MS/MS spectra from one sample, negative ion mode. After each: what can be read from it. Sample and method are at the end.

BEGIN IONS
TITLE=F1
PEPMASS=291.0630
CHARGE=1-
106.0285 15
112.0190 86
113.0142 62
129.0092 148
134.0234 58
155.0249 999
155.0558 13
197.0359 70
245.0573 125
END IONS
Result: Composition C10H12FN2O7-; not identified further. Confidence 0.99.

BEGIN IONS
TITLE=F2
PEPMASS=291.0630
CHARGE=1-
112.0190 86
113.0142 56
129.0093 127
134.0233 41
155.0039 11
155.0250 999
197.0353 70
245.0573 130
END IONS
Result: Composition C10H12FN2O7-; not identified further. Class: Pyrimidine nucleosides. Confidence 0.99.

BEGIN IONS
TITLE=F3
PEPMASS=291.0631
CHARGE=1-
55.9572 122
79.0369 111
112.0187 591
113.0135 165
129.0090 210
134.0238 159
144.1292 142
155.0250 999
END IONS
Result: Composition C10H12FN2O7-; not identified further. Confidence 0.99.

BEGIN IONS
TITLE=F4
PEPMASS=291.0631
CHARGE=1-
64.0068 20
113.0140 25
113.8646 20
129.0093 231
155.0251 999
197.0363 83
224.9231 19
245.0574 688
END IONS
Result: Composition C10H12FN2O7-; not identified further. Confidence 0.99.

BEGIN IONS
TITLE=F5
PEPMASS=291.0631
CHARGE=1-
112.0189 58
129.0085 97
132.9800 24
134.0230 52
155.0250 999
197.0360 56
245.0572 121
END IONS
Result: Composition C10H12FN2O7-; not identified further. Confidence 0.99.

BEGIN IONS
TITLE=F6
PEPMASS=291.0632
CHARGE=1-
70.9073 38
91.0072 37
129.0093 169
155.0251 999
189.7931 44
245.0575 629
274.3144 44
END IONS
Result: Composition C10H12FN2O7-; not identified further. Class: Pyrimidine nucleosides. Confidence 0.99.

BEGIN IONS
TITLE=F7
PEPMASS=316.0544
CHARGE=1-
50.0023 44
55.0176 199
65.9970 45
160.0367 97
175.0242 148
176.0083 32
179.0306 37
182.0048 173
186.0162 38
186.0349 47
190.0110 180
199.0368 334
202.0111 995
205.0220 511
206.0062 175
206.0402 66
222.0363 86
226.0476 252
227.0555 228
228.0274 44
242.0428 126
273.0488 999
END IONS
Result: nilutamide, CC1(C)NC(=O)N(c2ccc([N+](=O)[O-])c(C(F)(F)F)c2)C1=O; C12H10F3N3O4, [M-H]-. No standard was run. Confidence 0.98.
Candidates for C12H10F3N3O4 [M-H]-, with the chance of each: 98% nilutamide, CC1(C)NC(=O)N(c2ccc([N+](=O)[O-])c(C(F)(F)F)c2)C1=O; 2% other

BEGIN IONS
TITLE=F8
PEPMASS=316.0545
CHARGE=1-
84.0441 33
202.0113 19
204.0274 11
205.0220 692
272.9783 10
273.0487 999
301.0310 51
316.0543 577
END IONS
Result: nilutamide, CC1(C)NC(=O)N(c2ccc([N+](=O)[O-])c(C(F)(F)F)c2)C1=O; C12H10F3N3O4, [M-H]-. No standard was run. Confidence 0.95.
Candidates for C12H10F3N3O4 [M-H]-, with the chance of each: 95% nilutamide, CC1(C)NC(=O)N(c2ccc([N+](=O)[O-])c(C(F)(F)F)c2)C1=O; 5% other
